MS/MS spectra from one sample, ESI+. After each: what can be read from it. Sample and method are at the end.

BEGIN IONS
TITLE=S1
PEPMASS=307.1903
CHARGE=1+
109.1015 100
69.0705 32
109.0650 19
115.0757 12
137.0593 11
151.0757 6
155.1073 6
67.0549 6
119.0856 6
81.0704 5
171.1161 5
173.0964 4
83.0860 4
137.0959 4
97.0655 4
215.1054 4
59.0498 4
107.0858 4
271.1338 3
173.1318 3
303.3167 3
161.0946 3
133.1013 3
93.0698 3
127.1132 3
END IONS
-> Ion formula C18H27O4+; adduct and structure open. Estimated probability 0.98. It comes off at 6.1 min.
Ranked candidates for C18H26O4 [M+H]+: CC(=O)C=CC=C(C)C(=O)CC12OC1(C)CC(O)CC2(C)C: 11% | not listed: 89%
Assigned peaks: 67.0549 C5H7+ | 69.0705 C5H9+ | 81.0704 C6H9+ | 83.0860 C6H11+ | 109.0650 C7H9O+ | 109.1015 C8H13+ | 115.0757 C6H11O2+ | 119.0856 C9H11+ | 137.0593 C8H9O2+ | 151.0757 C9H11O2+ | 155.1073 C9H15O2+ | 173.0964 C12H13O+

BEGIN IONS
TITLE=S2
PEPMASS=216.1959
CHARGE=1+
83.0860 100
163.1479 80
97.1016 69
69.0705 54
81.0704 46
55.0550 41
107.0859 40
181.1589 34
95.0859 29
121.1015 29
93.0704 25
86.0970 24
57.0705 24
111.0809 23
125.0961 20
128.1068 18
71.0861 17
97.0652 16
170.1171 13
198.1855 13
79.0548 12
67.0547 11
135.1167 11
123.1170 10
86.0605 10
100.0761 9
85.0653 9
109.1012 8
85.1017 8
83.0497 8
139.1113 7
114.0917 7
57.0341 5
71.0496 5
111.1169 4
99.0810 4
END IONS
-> Ion formula C12H26NO2+; adduct and structure open. Estimated probability 1.00. It comes off at 6.1 min.
Assigned peaks: 55.0550 C4H7+ | 57.0341 C3H5O+ | 57.0705 C4H9+ | 67.0547 C5H7+ | 69.0705 C5H9+ | 71.0496 C4H7O+ | 71.0861 C5H11+ | 79.0548 C6H7+ | 81.0704 C6H9+ | 83.0497 C5H7O+ | 83.0860 C6H11+ | 85.0653 C5H9O+ | 85.1017 C6H13+ | 86.0605 C4H8NO+ | 86.0970 C5H12N+ | 93.0704 C7H9+ | 95.0859 C7H11+ | 97.0652 C6H9O+ | 97.1016 C7H13+ | 99.0810 C6H11O+ | 100.0761 C5H10NO+ | 107.0859 C8H11+ | 109.1012 C8H13+ | 111.0809 C7H11O+ | 111.1169 C8H15+ | 114.0917 C6H12NO+ | 121.1015 C9H13+ loss of C3H13NO2 | 123.1170 C9H15+ loss of C3H11NO2 | 128.1068 C7H14NO+ loss of C5H12O | 135.1167 C10H15+ loss of C2H11NO2 | 139.1113 C9H15O+ loss of C3H11NO | 163.1479 C12H19+ loss of 2 H2O + NH3 | 181.1589 C12H21O+ loss of H2O + NH3 | 198.1855 C12H24NO+ loss of H2O

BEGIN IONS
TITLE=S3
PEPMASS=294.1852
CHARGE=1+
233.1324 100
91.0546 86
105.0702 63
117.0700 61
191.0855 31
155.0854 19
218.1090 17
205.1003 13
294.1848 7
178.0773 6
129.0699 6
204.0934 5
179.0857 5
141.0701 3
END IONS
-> Ion formula C20H24NO+; adduct and structure open. Class: Dibenzocycloheptenes. Estimated probability 1.00. It comes off at 6.1 min.
Assigned peaks: 91.0546 C7H7+ | 105.0702 C8H9+ | 117.0700 C9H9+ | 129.0699 C10H9+ | 155.0854 C12H11+ | 179.0857 C14H11+ | 191.0855 C15H11+ | 218.1090 C17H14+• | 233.1324 C18H17+ loss of C2H7NO | 294.1848 precursor

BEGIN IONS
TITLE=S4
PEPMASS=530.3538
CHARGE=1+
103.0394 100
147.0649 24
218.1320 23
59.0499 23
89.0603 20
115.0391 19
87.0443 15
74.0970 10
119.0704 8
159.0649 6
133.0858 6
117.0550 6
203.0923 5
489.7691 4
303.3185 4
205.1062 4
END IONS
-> Likely formula C24H48O11 ([M+NH4]+, ion C24H52NO11+). Estimated probability 0.98. It comes off at 6.2 min.
Ranked candidates for C24H48O11 [M+NH4]+: CCOCCOCCOCCOCCOCCOCCOCCOCCOCC(=O)OC(C)(C)C: 18% | COCCOCCOCCOCCOCCOCCOCCOCCOCCC(=O)OC(C)(C)C: 3% | not listed: 79%
Assigned peaks: 59.0499 C3H7O+ | 87.0443 C4H7O2+ | 89.0603 C4H9O2+ | 103.0394 C4H7O3+ | 115.0391 C5H7O3+ | 117.0550 C5H9O3+ | 119.0704 C5H11O3+ | 133.0858 C6H13O3+ | 147.0649 C6H11O4+ | 159.0649 C7H11O4+ | 203.0923 C9H15O5+

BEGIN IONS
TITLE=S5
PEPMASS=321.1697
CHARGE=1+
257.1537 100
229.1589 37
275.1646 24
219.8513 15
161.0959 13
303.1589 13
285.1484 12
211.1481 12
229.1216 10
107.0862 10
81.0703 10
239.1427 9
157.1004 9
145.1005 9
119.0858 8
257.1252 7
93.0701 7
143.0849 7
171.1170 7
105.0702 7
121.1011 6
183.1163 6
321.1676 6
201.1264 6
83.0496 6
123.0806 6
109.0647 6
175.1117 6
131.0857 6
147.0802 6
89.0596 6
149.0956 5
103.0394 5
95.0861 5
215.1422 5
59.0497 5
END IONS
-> Likely formula C18H24O5 ([M+H]+, ion C18H25O5+). Estimated probability 0.92. It comes off at 6.2 min.
Ranked candidates for C18H24O5 [M+H]+: CC12CC(=O)C3C(CCC(=O)C3(C)CCC(=O)O)C1CCC2=O: 8% | C=C1CC23CC4C5(CC(O)C(O)C4(C)C(=O)O5)C2CCC1(O)C3 (in silico): 4% | not listed: 88%
Assigned peaks: 59.0497 C3H7O+ | 81.0703 C6H9+ | 83.0496 C5H7O+ | 93.0701 C7H9+ | 95.0861 C7H11+ | 103.0394 C4H7O3+ | 105.0702 C8H9+ | 107.0862 C8H11+ | 109.0647 C7H9O+ | 119.0858 C9H11+ | 121.1011 C9H13+ | 123.0806 C8H11O+ | 131.0857 C10H11+ | 143.0849 C11H11+ | 145.1005 C11H13+ | 147.0802 C10H11O+ | 149.0956 C10H13O+ | 161.0959 C11H13O+ | 171.1170 C13H15+ | 175.1117 C12H15O+ | 183.1163 C14H15+ | 211.1481 C16H19+ | 229.1589 C16H21O+ loss of C2H4O4 | 239.1427 C17H19O+ loss of CH6O4 | 257.1537 C17H21O2+ loss of CH2O2 + H2O | 275.1646 C17H23O3+ loss of CH2O2 | 285.1484 C18H21O3+ loss of 2 H2O | 303.1589 C18H23O4+ loss of H2O | 321.1676 precursor

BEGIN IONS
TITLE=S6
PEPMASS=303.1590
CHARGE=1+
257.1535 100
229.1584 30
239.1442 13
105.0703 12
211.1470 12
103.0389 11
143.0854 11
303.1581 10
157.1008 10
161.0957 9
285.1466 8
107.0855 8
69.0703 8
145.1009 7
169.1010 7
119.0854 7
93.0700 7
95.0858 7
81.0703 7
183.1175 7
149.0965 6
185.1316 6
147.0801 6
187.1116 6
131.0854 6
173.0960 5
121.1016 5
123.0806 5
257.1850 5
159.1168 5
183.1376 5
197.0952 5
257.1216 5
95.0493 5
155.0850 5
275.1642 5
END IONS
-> Ion formula C18H23O4+; adduct and structure open. Estimated probability 1.00. It comes off at 6.2 min.
Assigned peaks: 69.0703 C5H9+ | 81.0703 C6H9+ | 93.0700 C7H9+ | 95.0493 C6H7O+ | 95.0858 C7H11+ | 103.0389 C4H7O3+ | 105.0703 C8H9+ | 107.0855 C8H11+ | 119.0854 C9H11+ | 121.1016 C9H13+ | 123.0806 C8H11O+ | 131.0854 C10H11+ | 143.0854 C11H11+ | 145.1009 C11H13+ | 147.0801 C10H11O+ | 149.0965 C10H13O+ | 155.0850 C12H11+ | 157.1008 C12H13+ | 159.1168 C12H15+ | 161.0957 C11H13O+ | 169.1010 C13H13+ | 173.0960 C12H13O+ | 183.1175 C14H15+ | 183.1376 C11H19O2+ | 187.1116 C13H15O+ | 229.1584 C16H21O+ loss of C2H2O3 | 239.1442 C17H19O+ loss of CH2O2 + H2O | 257.1535 C17H21O2+ loss of CH2O2 | 275.1642 C17H23O3+ loss of CO | 303.1581 precursor

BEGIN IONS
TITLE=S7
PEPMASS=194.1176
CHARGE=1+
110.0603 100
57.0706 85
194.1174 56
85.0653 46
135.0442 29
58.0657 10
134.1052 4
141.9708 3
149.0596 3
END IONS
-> Likely formula C11H15NO2 ([M+H]+, ion C11H16NO2+). Estimated probability 0.99. It comes off at 6.2 min.
Ranked candidates for C11H15NO2 [M+H]+: N-(2-hydroxyphenyl)-3-methylbutanamide, CC(C)CC(=O)Nc1ccccc1O: 10% | not listed: 90%
Assigned peaks: 57.0706 C4H9+ | 58.0657 C3H8N+ | 85.0653 C5H9O+ | 110.0603 C6H8NO+ loss of C5H8O | 135.0442 C8H7O2+ loss of C3H9N | 194.1174 precursor

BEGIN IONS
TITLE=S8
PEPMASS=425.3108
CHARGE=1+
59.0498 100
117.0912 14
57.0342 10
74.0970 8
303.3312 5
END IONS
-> PPG (7), CC(O)COC(C)COC(C)COC(C)COC(C)COC(C)COC(C)CO; C21H44O8, [M+H]+. No standard was run. Estimated probability 0.96. It comes off at 6.2 min.
Ranked candidates for C21H44O8 [M+H]+: PPG (7), CC(O)COC(C)COC(C)COC(C)COC(C)COC(C)COC(C)CO: 96% | not listed: 4%
Assigned peaks: 57.0342 C3H5O+ | 59.0498 C3H7O+ | 117.0912 C6H13O2+

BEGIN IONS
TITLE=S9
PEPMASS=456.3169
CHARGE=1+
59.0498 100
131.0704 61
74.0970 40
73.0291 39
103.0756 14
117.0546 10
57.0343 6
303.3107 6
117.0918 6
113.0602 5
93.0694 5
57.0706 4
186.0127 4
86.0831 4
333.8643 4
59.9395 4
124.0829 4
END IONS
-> Ion formula C21H46NO9+; adduct and structure open. Estimated probability 0.97. It comes off at 6.2 min.
Assigned peaks: 57.0343 C3H5O+ | 57.0706 C4H9+ | 59.0498 C3H7O+ | 73.0291 C3H5O2+ | 93.0694 C7H9+ | 103.0756 C5H11O2+ | 113.0602 C6H9O2+ | 117.0546 C5H9O3+ | 117.0918 C6H13O2+ | 131.0704 C6H11O3+

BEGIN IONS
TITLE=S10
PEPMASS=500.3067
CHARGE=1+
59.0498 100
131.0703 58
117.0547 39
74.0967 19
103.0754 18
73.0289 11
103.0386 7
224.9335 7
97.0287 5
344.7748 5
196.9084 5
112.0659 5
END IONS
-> Likely formula C22H42O11 ([M+NH4]+, ion C22H46NO11+). Estimated probability 0.92. It comes off at 6.2 min.
Assigned peaks: 59.0498 C3H7O+ | 73.0289 C3H5O2+ | 97.0287 C5H5O2+ | 103.0386 C4H7O3+ | 103.0754 C5H11O2+ | 117.0547 C5H9O3+ | 131.0703 C6H11O3+

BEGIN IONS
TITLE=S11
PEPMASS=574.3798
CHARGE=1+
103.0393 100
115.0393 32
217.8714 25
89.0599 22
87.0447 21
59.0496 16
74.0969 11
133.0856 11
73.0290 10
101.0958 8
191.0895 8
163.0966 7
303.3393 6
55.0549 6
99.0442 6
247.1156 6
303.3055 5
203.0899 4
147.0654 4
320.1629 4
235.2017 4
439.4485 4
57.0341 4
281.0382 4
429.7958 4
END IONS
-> Likely formula C26H52O12 ([M+NH4]+, ion C26H56NO12+). Estimated probability 0.93. It comes off at 6.3 min.
Assigned peaks: 55.0549 C4H7+ | 57.0341 C3H5O+ | 59.0496 C3H7O+ | 73.0290 C3H5O2+ | 87.0447 C4H7O2+ | 89.0599 C4H9O2+ | 99.0442 C5H7O2+ | 101.0958 C6H13O+ | 103.0393 C4H7O3+ | 115.0393 C5H7O3+ | 133.0856 C6H13O3+ | 147.0654 C6H11O4+ | 163.0966 C7H15O4+ | 303.3055 C22H39+

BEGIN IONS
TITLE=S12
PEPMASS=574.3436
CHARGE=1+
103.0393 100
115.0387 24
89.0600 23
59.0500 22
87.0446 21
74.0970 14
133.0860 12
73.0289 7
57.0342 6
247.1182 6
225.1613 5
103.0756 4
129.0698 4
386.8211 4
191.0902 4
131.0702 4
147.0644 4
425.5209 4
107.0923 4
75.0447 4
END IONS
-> Likely formula C25H48O13 ([M+NH4]+, ion C25H52NO13+). Estimated probability 0.97. It comes off at 6.3 min.
Assigned peaks: 57.0342 C3H5O+ | 59.0500 C3H7O+ | 73.0289 C3H5O2+ | 87.0446 C4H7O2+ | 89.0600 C4H9O2+ | 103.0393 C4H7O3+ | 103.0756 C5H11O2+ | 115.0387 C5H7O3+ | 129.0698 C10H9+ | 131.0702 C6H11O3+ | 133.0860 C6H13O3+ | 247.1182 C11H19O6+

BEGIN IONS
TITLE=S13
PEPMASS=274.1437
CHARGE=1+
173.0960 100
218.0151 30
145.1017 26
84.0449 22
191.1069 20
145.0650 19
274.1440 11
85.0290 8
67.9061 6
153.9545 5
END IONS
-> Ion formula C16H20NO3+; adduct and structure open. Estimated probability 0.98. It comes off at 6.3 min.
Assigned peaks: 84.0449 C4H6NO+ | 85.0290 C4H5O2+ | 145.0650 C10H9O+ | 145.1017 C11H13+ | 173.0960 C12H13O+ | 191.1069 C12H15O2+ loss of C4H5NO | 274.1440 precursor

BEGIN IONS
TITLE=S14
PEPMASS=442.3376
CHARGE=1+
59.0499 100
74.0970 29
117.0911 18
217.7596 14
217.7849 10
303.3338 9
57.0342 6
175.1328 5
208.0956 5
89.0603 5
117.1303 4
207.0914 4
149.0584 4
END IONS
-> Ion formula C21H48NO8+; adduct and structure open. Estimated probability 0.93. It comes off at 6.4 min.
Assigned peaks: 57.0342 C3H5O+ | 59.0499 C3H7O+ | 89.0603 C4H9O2+ | 117.0911 C6H13O2+ | 175.1328 C9H19O3+

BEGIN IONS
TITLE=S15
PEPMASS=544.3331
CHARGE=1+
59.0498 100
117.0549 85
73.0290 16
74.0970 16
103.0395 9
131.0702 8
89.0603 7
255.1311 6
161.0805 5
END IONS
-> Likely formula C24H46O12 ([M+NH4]+, ion C24H50NO12+). Estimated probability 0.96. It comes off at 6.4 min.
Ranked candidates for C24H46O12 [M+NH4]+: COC(=O)COCCOCCOCCOCCOCCOCCOCCOCCC(=O)OC(C)(C)C: 18% | CCOC(=O)CCOCCOCCOCCOCCOCCOCCOCCOCCC(=O)OCC: 6% | CC(C)(C)OC(=O)CCOCCOCCOCCOCCOCCOCCOCCOCCC(=O)O: 5% | COC(=O)CCOCCOCCOCCOCCOCCOCCOCCOCC(=O)OC(C)(C)C: 4% | not listed: 67%
Assigned peaks: 59.0498 C3H7O+ | 73.0290 C3H5O2+ | 89.0603 C4H9O2+ | 103.0395 C4H7O3+ | 117.0549 C5H9O3+ | 131.0702 C6H11O3+ | 161.0805 C7H13O4+

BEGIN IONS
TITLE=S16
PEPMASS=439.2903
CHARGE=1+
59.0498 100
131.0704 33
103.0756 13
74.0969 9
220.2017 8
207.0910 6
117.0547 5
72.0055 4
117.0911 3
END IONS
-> Likely formula C21H42O9 ([M+H]+, ion C21H43O9+). Estimated probability 0.95. It comes off at 6.4 min.
Ranked candidates for C21H42O9 [M+H]+: CC(O)COC(C)COC(C)COC(C)COC(C)COC(C)COC(C)C(=O)O (in silico): 17% | CC(O)COC(C)COC(C)COC(C)COC(C)COC(C)COCCC(=O)O: 8% | not listed: 75%
Assigned peaks: 59.0498 C3H7O+ | 103.0756 C5H11O2+ | 117.0547 C5H9O3+ | 131.0704 C6H11O3+

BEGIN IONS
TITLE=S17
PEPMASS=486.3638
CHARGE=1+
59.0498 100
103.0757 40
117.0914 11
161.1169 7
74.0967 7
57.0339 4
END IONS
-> Likely formula C23H48O9 ([M+NH4]+, ion C23H52NO9+). Estimated probability 0.97. It comes off at 6.4 min.
Ranked candidates for C23H48O9 [M+NH4]+: CC(O)COC(C)COC(C)COC(C)COC(C)COC(C)COC(C)COCCO (in silico): 9% | CC(CO)OCC(C)OCC(C)OCC(C)OCC(C)OCC(C)OCC(C)OCCO (in silico): 3% | not listed: 88%
Assigned peaks: 59.0498 C3H7O+ | 103.0757 C5H11O2+ | 117.0914 C6H13O2+ | 161.1169 C8H17O3+

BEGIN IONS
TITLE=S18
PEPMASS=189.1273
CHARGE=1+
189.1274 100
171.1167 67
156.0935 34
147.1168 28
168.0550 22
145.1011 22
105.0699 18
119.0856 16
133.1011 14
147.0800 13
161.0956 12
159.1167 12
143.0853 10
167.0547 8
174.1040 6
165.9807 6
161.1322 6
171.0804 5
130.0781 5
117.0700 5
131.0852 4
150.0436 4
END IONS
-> Ion formula C13H17O+; adduct and structure open. Estimated probability 1.00. It comes off at 6.5 min.
Assigned peaks: 105.0699 C8H9+ loss of C5H8O | 117.0700 C9H9+ loss of C4H8O | 119.0856 C9H11+ loss of C4H6O | 131.0852 C10H11+ loss of C3H6O | 133.1011 C10H13+ loss of C3H4O | 143.0853 C11H11+ loss of C2H6O | 145.1011 C11H13+ loss of C2H4O | 147.0800 C10H11O+ loss of C3H6 | 147.1168 C11H15+ loss of C2H2O | 156.0935 C12H12+• | 159.1167 C12H15+ loss of CH2O | 161.0956 C11H13O+ loss of C2H4 | 161.1322 C12H17+ loss of CO | 171.1167 C13H15+ loss of H2O | 189.1274 precursor

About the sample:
Source given for the study: environmental samples
Acquired on: Q Exactive HF
Preparation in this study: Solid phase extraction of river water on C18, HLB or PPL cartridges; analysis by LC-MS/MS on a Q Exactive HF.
Extract: HLB solid phase extraction
Material: river water dissolved organic matter
Dataset: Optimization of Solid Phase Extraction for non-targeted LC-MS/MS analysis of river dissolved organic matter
